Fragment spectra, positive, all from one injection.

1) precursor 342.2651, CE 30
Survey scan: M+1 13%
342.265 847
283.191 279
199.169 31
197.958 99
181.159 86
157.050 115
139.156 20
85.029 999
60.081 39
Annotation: [M+H]+ of CAR 12:1, C19H35NO4 (rule-based lipid annotation). Double-bond position and branching are not determined. Retention time: 3.6 min.
Annotated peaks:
  342.265 C19H36NO4+ (precursor)
  283.191 C16H27O4+ (C3H9N lost)
  181.159 C12H21O+
  157.050 C7H9O4+
  85.029 C4H5O2+

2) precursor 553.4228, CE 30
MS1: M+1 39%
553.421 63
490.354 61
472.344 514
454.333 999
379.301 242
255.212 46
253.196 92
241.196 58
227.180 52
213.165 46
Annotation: Ion C31H57N2O6+, likely [M+NH4]+ of C31H53NO6; structure open. (p = 0.96). Retention time: 5.2 min.
Annotated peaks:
  553.421 C31H57N2O6+ (precursor)
  490.354 C29H48NO5+ (C2H9NO lost)
  472.344 C29H46NO4+ (C2H11NO2 lost)
  454.333 C29H44NO3+ (C2H13NO3 lost)
  255.212 C19H27+
  253.196 C19H25+
  241.196 C18H25+
  227.180 C17H23+
  213.165 C16H21+

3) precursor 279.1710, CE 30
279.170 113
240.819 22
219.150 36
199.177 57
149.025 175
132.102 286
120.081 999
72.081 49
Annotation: Ion C15H23N2O3+, likely [M+H]+ of C15H22N2O3; structure open. Class: Carboxylic acids and derivatives. (p = 0.99). Retention time: 3.1 min.
Ranked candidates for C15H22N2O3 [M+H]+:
  COC(=O)C(NC(=O)C(N)Cc1ccccc1)C(C)C (in silico) (0.14)
  other (0.86)
Annotated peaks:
  279.170 C15H23N2O3+ (precursor)
  149.025 C8H5O3+
  132.102 C6H14NO2+
  120.081 C8H10N+
  72.081 C4H10N+

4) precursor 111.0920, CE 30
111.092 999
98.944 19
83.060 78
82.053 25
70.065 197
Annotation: Ion formula C6H11N2+; adduct and structure open. (p = 1.00). Retention time: 4.7 min.
Annotated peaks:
  111.092 C6H11N2+ (precursor)
  83.060 C4H7N2+ (C2H4 lost)
  70.065 C4H8N+ (C2H3N lost)

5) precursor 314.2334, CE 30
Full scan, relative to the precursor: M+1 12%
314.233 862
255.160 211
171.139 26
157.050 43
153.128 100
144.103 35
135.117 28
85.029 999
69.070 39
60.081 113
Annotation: C17H32NO4, seen as [M]+: CAR 10:1. The chain is known only by its carbons and double bonds. Retention time: 4.6 min.
Annotated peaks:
  314.233 C17H32NO4+ (precursor)
  255.160 C14H23O4+ (C3H9N lost)
  153.128 C10H17O+
  135.117 C10H15+
  85.029 C4H5O2+
  60.081 C3H10N+

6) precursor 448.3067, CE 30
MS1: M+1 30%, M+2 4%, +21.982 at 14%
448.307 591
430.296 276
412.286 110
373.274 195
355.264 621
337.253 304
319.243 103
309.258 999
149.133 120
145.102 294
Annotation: Ion formula C26H42NO5+; adduct and structure open. (p = 1.00). Retention time: 3.9 min.
Annotated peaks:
  448.307 C26H42NO5+ (precursor)
  430.296 C26H40NO4+ (H2O lost)
  412.286 C26H38NO3+ (2 H2O lost)
  373.274 C24H37O3+ (C2H5NO2 lost)
  355.264 C24H35O2+ (C2H7NO3 lost)
  337.253 C24H33O+
  319.243 C24H31+
  309.258 C23H33+
  149.133 C11H17+
  145.102 C11H13+

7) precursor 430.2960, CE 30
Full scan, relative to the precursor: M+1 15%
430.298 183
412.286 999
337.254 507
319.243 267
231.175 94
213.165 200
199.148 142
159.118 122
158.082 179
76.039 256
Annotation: Ion formula C26H40NO4+; adduct and structure open. (p = 1.00). Retention time: 5.0 min.
Annotated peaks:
  430.298 C26H40NO4+ (precursor)
  412.286 C26H38NO3+ (H2O lost)
  337.254 C24H33O+ (C2H7NO3 lost)
  319.243 C24H31+
  231.175 C16H23O+
  213.165 C16H21+
  199.148 C15H19+
  159.118 C12H15+
  158.082 C7H12NO3+
  76.039 C2H6NO2+

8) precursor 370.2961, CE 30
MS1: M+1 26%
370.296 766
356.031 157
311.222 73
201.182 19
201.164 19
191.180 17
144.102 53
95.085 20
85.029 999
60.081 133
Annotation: Fragments are those of a acylcarnitine. Mass fits CAR 14:1, C21H39NO4, as [M+H]+. Retention time: 3.7 min.
Annotated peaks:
  370.296 C21H40NO4+ (precursor)
  311.222 C18H31O4+ (C3H9N lost)
  144.102 C7H14NO2+
  85.029 C4H5O2+
  60.081 C3H10N+

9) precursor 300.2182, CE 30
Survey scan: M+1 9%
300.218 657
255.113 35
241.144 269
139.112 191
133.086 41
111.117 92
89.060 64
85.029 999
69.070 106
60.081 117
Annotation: CAR 9:1, C16H29NO4, [M+H]+; acylcarnitine by its class-specific fragments. Retention time: 4.7 min.
Annotated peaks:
  300.218 C16H30NO4+ (precursor)
  241.144 C13H21O4+ (C3H9N lost)
  139.112 C9H15O+
  111.117 C8H15+
  85.029 C4H5O2+
  69.070 C5H9+
  60.081 C3H10N+

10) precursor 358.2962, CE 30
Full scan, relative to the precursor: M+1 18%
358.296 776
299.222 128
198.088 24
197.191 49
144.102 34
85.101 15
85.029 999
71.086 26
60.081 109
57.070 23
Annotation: CAR 13:0, C20H39NO4, [M+H]+; acylcarnitine by its class-specific fragments. Retention time: 3.7 min.
Annotated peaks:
  358.296 C20H40NO4+ (precursor)
  299.222 C17H31O4+ (C3H9N lost)
  197.191 C13H25O+
  85.029 C4H5O2+
  60.081 C3H10N+

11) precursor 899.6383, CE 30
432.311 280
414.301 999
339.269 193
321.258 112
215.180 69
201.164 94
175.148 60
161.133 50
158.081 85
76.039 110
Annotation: Ion formula C52H87N2O10+; adduct and structure open. Class: Steroids and steroid derivatives. (p = 1.00). Retention time: 4.9 min.
Ranked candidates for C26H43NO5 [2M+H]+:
  glycodeoxycholic acid, CC(CCC(=O)NCC(=O)O)C1CCC2C3CCC4CC(O)CCC4(C)C3CC(O)C12C (0.30)
  Glycoursodeoxycholic acid, CC(CCC(=O)NCC(=O)O)C1CCC2C3C(O)CC4CC(O)CCC4(C)C3CCC12C (0.29)
  Glycohyodeoxycholic acid, CC(CCC(=O)NCC(=O)O)C1CCC2C3CC(O)C4CC(O)CCC4(C)C3CCC12C (0.04)
  other (0.37)
Annotated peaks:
  432.311 C26H42NO4+
  414.301 C26H40NO3+
  339.269 C24H35O+
  321.258 C24H33+
  215.180 C16H23+
  201.164 C15H21+
  175.148 C13H19+
  161.133 C12H17+
  158.081 C7H12NO3+
  76.039 C2H6NO2+

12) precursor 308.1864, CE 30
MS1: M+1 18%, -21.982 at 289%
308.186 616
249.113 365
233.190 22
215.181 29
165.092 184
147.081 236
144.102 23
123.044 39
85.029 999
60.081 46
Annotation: Ion formula C17H26NO4+; adduct and structure open. (p = 1.00). Retention time: 5.0 min.
Annotated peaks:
  308.186 C17H26NO4+ (precursor)
  249.113 C14H17O4+ (C3H9N lost)
  165.092 C10H13O2+
  147.081 C10H11O+
  85.029 C4H5O2+
  60.081 C3H10N+

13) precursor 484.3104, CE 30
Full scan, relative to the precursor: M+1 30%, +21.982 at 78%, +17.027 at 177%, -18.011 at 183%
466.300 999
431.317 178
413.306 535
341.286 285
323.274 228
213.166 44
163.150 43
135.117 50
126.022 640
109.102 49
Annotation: [M+H]+ of C26H45NO5S: Taurolithocholic acid, CC(CCC(=O)NCCS(=O)(=O)O)C1CCC2C3CCC4CC(O)CCC4(C)C3CCC12C, or an isomer much like it. Class: Steroids and steroid derivatives. (p = 1.00). Retention time: 4.6 min.
Ranked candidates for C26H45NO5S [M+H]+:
  Taurolithocholic acid, CC(CCC(=O)NCCS(=O)(=O)O)C1CCC2C3CCC4CC(O)CCC4(C)C3CCC12C (0.28)
  CC(CCC(=O)NCCS(=O)(=O)O)C1CCC2C3CCC4CC(O)CCC4(C)C3CC(C)C12 (0.04)
  other (0.68)
Annotated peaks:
  466.300 C26H44NO4S+ (H2O lost)
  341.286 C24H37O+
  323.274 C24H35+
  135.117 C10H15+
  126.022 C2H8NO3S+
  109.102 C8H13+

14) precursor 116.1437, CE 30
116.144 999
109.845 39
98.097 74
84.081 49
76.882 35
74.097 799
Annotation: Ion C7H18N+, likely [M+H]+ of C7H17N; structure open. Class: Organonitrogen compounds. (p = 0.93). Retention time: 4.7 min.
Annotated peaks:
  116.144 C7H18N+ (precursor)
  74.097 C4H12N+ (C3H6 lost)

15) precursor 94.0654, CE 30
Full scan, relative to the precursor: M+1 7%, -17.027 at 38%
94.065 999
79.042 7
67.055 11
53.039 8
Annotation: Ion formula C6H8N+; adduct and structure open. Class: Pyridines and derivatives. (p = 1.00). Retention time: 4.8 min.
Annotated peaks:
  94.065 C6H8N+ (precursor)
  79.042 C5H5N+•
  67.055 C5H7+ (HCN lost)
  53.039 C4H5+ (C2H3N lost)

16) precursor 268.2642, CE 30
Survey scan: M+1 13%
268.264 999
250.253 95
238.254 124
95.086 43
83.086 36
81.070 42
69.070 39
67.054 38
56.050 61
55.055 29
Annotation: Ion formula C17H34NO+; adduct and structure open. (p = 1.00). Retention time: 4.8 min.
Annotated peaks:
  268.264 C17H34NO+ (precursor)
  250.253 C17H32N+ (H2O lost)
  238.254 C16H32N+ (CH2O lost)
  95.086 C7H11+
  83.086 C6H11+
  81.070 C6H9+
  69.070 C5H9+
  67.054 C5H7+
  56.050 C3H6N+
  55.055 C4H7+

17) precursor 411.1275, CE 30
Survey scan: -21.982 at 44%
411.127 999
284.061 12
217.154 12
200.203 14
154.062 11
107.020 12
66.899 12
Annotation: Not annotated. Retention time: 4.7 min.

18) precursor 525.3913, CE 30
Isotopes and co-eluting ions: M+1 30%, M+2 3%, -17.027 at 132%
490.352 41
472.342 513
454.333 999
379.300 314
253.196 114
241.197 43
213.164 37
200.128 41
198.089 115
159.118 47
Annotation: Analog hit: trihydroxycholestanoic acid | CC(CCCC(C)C1CCC2C3C(O)CC4CC(O)CCC4(C)C3CC(O)C12C)C(=O)O | [M+NH4]+ | delta +57.0215 | +C2H3NO. Ion C29H53N2O6+, neutral C29H49NO6. The link is tentative. Retention time: 5.2 min.
Annotated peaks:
  472.342 C29H46NO4+ (2 H2O + NH3 lost)
  454.333 C29H44NO3+ (H9NO3 lost)
  379.300 C27H39O+
  253.196 C19H25+
  213.164 C16H21+
  159.118 C12H15+

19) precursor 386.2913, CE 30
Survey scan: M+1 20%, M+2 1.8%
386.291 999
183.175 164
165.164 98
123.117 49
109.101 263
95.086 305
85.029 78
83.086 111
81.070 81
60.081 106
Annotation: Ion C21H40NO5+, likely [M+H]+ of C21H39NO5; structure open. (p = 0.83). Retention time: 4.6 min.
Annotated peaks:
  386.291 C21H40NO5+ (precursor)
  183.175 C12H23O+
  165.164 C12H21+
  123.117 C9H15+
  109.101 C8H13+
  95.086 C7H11+
  85.029 C4H5O2+
  83.086 C6H11+
  81.070 C6H9+
  60.081 C3H10N+

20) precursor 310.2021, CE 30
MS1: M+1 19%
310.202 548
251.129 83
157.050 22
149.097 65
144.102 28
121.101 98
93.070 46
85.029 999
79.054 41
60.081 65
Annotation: acylcarnitine; CAR 10:3; C17H27NO4; [M+H]+. Retention time: 4.8 min.
Annotated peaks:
  310.202 C17H28NO4+ (precursor)
  251.129 C14H19O4+ (C3H9N lost)
  149.097 C10H13O+
  121.101 C9H13+
  93.070 C7H9+
  85.029 C4H5O2+
  79.054 C6H7+
  60.081 C3H10N+

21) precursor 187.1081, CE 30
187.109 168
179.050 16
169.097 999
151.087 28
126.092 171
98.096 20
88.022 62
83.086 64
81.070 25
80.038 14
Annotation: Ion C8H15N2O3+, likely [M+H]+ of C8H14N2O3; structure open. (p = 0.86). Retention time: 3.3 min.
Ranked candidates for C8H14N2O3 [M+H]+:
  4-(5-methyl-2-oxoimidazolidin-4-yl)butanoic acid, CC1NC(=O)NC1CCCC(=O)O (0.28)
  other (0.72)
Annotated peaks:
  187.109 C8H15N2O3+ (precursor)
  169.097 C8H13N2O2+ (H2O lost)
  126.092 C7H12NO+ (CH3NO2 lost)
  83.086 C6H11+

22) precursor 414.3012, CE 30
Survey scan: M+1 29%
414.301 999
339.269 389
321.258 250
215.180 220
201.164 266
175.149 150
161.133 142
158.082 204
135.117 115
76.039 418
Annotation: Ion formula C26H40NO3+; adduct and structure open. Class: Steroids and steroid derivatives. May be an in-source fragment. (p = 1.00). Retention time: 4.9 min.
Annotated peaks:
  414.301 C26H40NO3+ (precursor)
  339.269 C24H35O+ (C2H5NO2 lost)
  321.258 C24H33+ (C2H7NO3 lost)
  215.180 C16H23+
  201.164 C15H21+
  175.149 C13H19+
  161.133 C12H17+
  158.082 C7H12NO3+
  135.117 C10H15+
  76.039 C2H6NO2+

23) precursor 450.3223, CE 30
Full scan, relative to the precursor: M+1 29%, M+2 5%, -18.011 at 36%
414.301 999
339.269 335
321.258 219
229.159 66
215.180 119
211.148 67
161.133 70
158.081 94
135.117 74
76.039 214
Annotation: [M+H]+ of C26H43NO5: Glycoursodeoxycholic acid, CC(CCC(=O)NCC(=O)O)C1CCC2C3C(O)CC4CC(O)CCC4(C)C3CCC12C, or an isomer much like it. Class: Steroids and steroid derivatives. (p = 0.98). Retention time: 5.0 min.
Ranked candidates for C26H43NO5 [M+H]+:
  glycodeoxycholic acid, CC(CCC(=O)NCC(=O)O)C1CCC2C3CCC4CC(O)CCC4(C)C3CC(O)C12C (0.30)
  Glycoursodeoxycholic acid, CC(CCC(=O)NCC(=O)O)C1CCC2C3C(O)CC4CC(O)CCC4(C)C3CCC12C (0.11)
  other (0.59)
Annotated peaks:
  414.301 C26H40NO3+ (2 H2O lost)
  339.269 C24H35O+
  321.258 C24H33+
  229.159 C16H21O+
  215.180 C16H23+
  211.148 C16H19+
  161.133 C12H17+
  158.081 C7H12NO3+
  135.117 C10H15+
  76.039 C2H6NO2+

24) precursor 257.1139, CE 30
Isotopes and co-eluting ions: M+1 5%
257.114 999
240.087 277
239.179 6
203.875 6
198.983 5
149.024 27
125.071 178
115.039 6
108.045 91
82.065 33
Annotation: Ion C11H17N2O5+, likely [M+H]+ of C11H16N2O5; structure open. (p = 0.90). Retention time: 4.9 min.
Ranked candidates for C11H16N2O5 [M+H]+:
  1-(beta-Ribofuranosyl)-1,4-dihydronicotinamide, NC(=O)C1=CN(C2OC(CO)C(O)C2O)C=CC1 (0.48)
  NC(=O)C1=CN(C2(O)COC(CO)C2O)C=CC1 (0.03)
  other (0.49)
Annotated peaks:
  257.114 C11H17N2O5+ (precursor)
  240.087 C11H14NO5+ (NH3 lost)
  149.024 C8H5O3+
  125.071 C6H9N2O+
  108.045 C6H6NO+
  82.065 C5H8N+

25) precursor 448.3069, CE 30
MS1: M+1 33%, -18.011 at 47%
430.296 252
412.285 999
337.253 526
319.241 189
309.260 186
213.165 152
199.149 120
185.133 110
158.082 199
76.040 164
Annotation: Putatively glycocholic acid (C26H43NO6, [M+H-H2O]+): CC(CCC(=O)NCC(=O)O)C1CCC2C3C(O)CC4CC(O)CCC4(C)C3CC(O)C12C A positional isomer or stereoisomer could give the same spectrum. Retention time: 4.9 min.
Annotated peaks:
  430.296 C26H40NO4+ (H2O lost)
  412.285 C26H38NO3+ (2 H2O lost)
  337.253 C24H33O+
  213.165 C16H21+
  199.149 C15H19+
  185.133 C14H17+
  158.082 C7H12NO3+ (*C(C)CCC(=O)NCC(=O)O)
  76.040 C2H6NO2+

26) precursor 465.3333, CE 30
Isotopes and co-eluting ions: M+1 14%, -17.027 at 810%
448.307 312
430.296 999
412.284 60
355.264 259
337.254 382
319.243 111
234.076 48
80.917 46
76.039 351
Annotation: Ion C26H45N2O5+, likely [M+NH4]+ of C26H41NO5; structure open. Class: Steroids and steroid derivatives. (p = 0.99). Retention time: 3.8 min.
Ranked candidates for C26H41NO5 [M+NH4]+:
  7-oxo-glycolithocholate, CC(CCC(=O)NCC(=O)O)C1CCC2C3C(=O)CC4CC(O)CCC4(C)C3CCC12C (0.49)
  CC(CCC(=O)NCC(=O)O)C1CCC2C3CCC4CC(O)CCC4(C)C3CC(=O)C12C (in silico) (0.04)
  other (0.47)
Annotated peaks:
  448.307 C26H42NO5+ (NH3 lost)
  430.296 C26H40NO4+ (H2O + NH3 lost)
  355.264 C24H35O2+
  337.254 C24H33O+
  319.243 C24H31+
  234.076 C12H12NO4+
  76.039 C2H6NO2+

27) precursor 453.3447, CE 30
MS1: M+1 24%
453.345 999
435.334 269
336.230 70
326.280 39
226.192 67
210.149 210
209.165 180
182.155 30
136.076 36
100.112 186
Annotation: Ion formula C24H45N4O4+; adduct and structure open. Class: Lactams. (p = 1.00). Retention time: 4.6 min.
Annotated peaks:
  453.345 C24H45N4O4+ (precursor)
  435.334 C24H43N4O3+ (H2O lost)
  336.230 C20H32O4+•
  226.192 C12H24N3O+
  210.149 C12H20NO2+
  209.165 C12H21N2O+
  182.155 C11H20NO+
  136.076 C8H10NO+
  100.112 C6H14N+

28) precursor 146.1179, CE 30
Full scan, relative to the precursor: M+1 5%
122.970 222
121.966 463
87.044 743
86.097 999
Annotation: Ion formula C7H16NO2+; adduct and structure open. (p = 1.00). Retention time: 3.4 min.
Ranked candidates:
  Acetylcholine, CC(=O)OCC[N+](C)(C)C as [M]+ (0.22)
  2-[ethyl(methyl)amino]ethyl acetate, CCN(C)CCOC(C)=O as [M+H]+ (0.07)
  other (0.71)
Annotated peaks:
  87.044 C4H7O2+ (C3H9N lost)
  86.097 C5H12N+ (C2H4O2 lost)

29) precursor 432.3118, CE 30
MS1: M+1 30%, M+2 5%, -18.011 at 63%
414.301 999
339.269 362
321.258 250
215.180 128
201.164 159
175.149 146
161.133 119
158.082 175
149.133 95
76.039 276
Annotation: Ion formula C26H42NO4+; adduct and structure open. May be an in-source fragment. (p = 1.00). Retention time: 4.9 min.
Annotated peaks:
  414.301 C26H40NO3+ (H2O lost)
  339.269 C24H35O+ (C2H7NO3 lost)
  321.258 C24H33+
  215.180 C16H23+
  201.164 C15H21+
  175.149 C13H19+
  161.133 C12H17+
  158.082 C7H12NO3+
  149.133 C11H17+
  76.039 C2H6NO2+

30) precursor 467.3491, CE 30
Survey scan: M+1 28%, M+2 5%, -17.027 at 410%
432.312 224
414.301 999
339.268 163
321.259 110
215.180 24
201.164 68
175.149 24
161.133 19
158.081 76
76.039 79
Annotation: Formula C26H43NO5, ion [M+NH4]+. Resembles Glycoursodeoxycholic acid (CC(CCC(=O)NCC(=O)O)C1CCC2C3C(O)CC4CC(O)CCC4(C)C3CCC12C) but not peak for peak; possibly an isomer. Retention time: 4.9 min.
Annotated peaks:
  432.312 C26H42NO4+ (H2O + NH3 lost)
  414.301 C26H40NO3+ (2 H2O + NH3 lost)
  339.268 C24H35O+
  321.259 C24H33+
  215.180 C16H23+
  201.164 C15H21+
  175.149 C13H19+
  161.133 C12H17+
  158.081 C7H12NO3+
  76.039 C2H6NO2+

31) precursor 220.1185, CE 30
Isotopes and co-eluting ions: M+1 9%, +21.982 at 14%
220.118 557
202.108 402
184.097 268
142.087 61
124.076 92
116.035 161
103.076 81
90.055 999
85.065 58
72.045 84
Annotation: Level 2: pantothenic acid | C9H17NO5 | [M+H]+ | C(O)C(C)(C)C(O)C(=O)NCCC(=O)O. Retention time: 3.6 min.
Annotated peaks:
  220.118 C9H18NO5+ (precursor)
  202.108 C9H16NO4+ (H2O lost)
  184.097 C9H14NO3+ (2 H2O lost)
  142.087 C7H12NO2+ (C2H6O3 lost)
  124.076 C7H10NO+ (C2H8O4 lost)
  116.035 C4H6NO3+ (*C(=O)NCCC(=O)O)
  103.076 C5H11O2+ (*C(O)C(C)(C)CO)
  90.055 C3H8NO2+
  85.065 C5H9O+
  72.045 C3H6NO+

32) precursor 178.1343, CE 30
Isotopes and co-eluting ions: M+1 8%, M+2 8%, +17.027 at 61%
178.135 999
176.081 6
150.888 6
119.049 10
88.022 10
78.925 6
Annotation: Not annotated. Retention time: 3.6 min.

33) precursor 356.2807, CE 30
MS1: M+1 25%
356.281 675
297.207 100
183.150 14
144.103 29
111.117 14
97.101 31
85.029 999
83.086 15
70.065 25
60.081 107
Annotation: Level 3: CAR 13:1 | C20H37NO4 | [M+H]+. Retention time: 4.1 min.
Annotated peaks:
  356.281 C20H38NO4+ (precursor)
  297.207 C17H29O4+ (C3H9N lost)
  85.029 C4H5O2+
  60.081 C3H10N+

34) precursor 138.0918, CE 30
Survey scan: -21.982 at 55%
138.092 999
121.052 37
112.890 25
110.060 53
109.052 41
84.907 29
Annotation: Ion C8H12NO+, likely [M+H]+ of C8H11NO; structure open. (p = 0.94). Retention time: 4.5 min.
Ranked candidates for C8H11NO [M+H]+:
  o-phenetidine, CCOc1ccccc1N (0.30)
  p-phenetidine, CCOc1ccc(N)cc1 (0.07)
  3-ethoxyaniline, CCOc1cccc(N)c1 (0.05)
  other (0.58)
Annotated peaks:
  138.092 C8H12NO+ (precursor)
  110.060 C6H8NO+ (C2H4 lost)
  109.052 C6H7NO+•

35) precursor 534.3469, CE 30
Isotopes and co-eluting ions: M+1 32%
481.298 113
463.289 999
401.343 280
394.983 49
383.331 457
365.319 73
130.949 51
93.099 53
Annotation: Ion C27H52NO7S+, likely [M+NH4]+ of C27H48O7S; structure open. (p = 0.96). Retention time: 3.6 min.
Annotated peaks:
  481.298 C27H45O5S+ (2 H2O + NH3 lost)
  463.289 C27H43O4S+ (H9NO3 lost)

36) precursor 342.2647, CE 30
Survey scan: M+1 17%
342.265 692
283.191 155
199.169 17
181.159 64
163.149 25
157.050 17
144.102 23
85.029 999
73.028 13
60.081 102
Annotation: [M+H]+ of CAR 12:1, C19H35NO4 (rule-based lipid annotation). Double-bond position and branching are not determined. Retention time: 4.2 min.
Annotated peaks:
  342.265 C19H36NO4+ (precursor)
  283.191 C16H27O4+ (C3H9N lost)
  181.159 C12H21O+
  85.029 C4H5O2+
  60.081 C3H10N+

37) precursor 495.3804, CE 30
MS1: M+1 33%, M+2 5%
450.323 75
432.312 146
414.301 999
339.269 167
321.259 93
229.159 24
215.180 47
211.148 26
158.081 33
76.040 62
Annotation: Ion C28H51N2O5+, likely [M+NH4]+ of C28H47NO5; structure open. (p = 0.74). Retention time: 5.0 min.
Ranked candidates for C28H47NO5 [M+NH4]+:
  CCOC(=O)CNC(=O)CCC(C)C1CCC2C3CCC4CC(O)CCC4(C)C3CC(O)C12C (0.06)
  CCOC(=O)CNC(=O)CCC(C)C1CCC2C3C(O)CC4CC(O)CCC4(C)C3CCC12C (0.06)
  CCOC1CCC2(C)C(C1)CC(O)C1C2CCC2(C)C(C(C)CCC(=O)NCC(=O)O)CCC12 (in silico) (0.03)
  other (0.85)
Annotated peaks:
  450.323 C26H44NO5+ (C2H7N lost)
  432.312 C26H42NO4+ (C2H9NO lost)
  414.301 C26H40NO3+ (C2H11NO2 lost)
  215.180 C16H23+
  76.040 C2H6NO2+

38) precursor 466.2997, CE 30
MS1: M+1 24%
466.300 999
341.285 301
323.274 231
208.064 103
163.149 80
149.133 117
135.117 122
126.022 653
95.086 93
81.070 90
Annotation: Ion formula C26H44NO4S+; adduct and structure open. (p = 1.00). Retention time: 4.5 min.
Annotated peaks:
  466.300 C26H44NO4S+ (precursor)
  341.285 C24H37O+
  323.274 C24H35+
  208.064 C7H14NO4S+
  163.149 C12H19+
  149.133 C11H17+
  135.117 C10H15+
  126.022 C2H8NO3S+
  95.086 C7H11+
  81.070 C6H9+

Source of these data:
Source: Homo sapiens
Instrument: Thermo Q Exactive Plus Orbitrap
Study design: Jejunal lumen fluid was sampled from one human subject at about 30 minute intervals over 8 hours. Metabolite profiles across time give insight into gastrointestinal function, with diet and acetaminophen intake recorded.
Sample metadata: time: time point 5; method: HILIC, positive mode; material: jejunum lumen supernatant; factor: Time point 5
Title: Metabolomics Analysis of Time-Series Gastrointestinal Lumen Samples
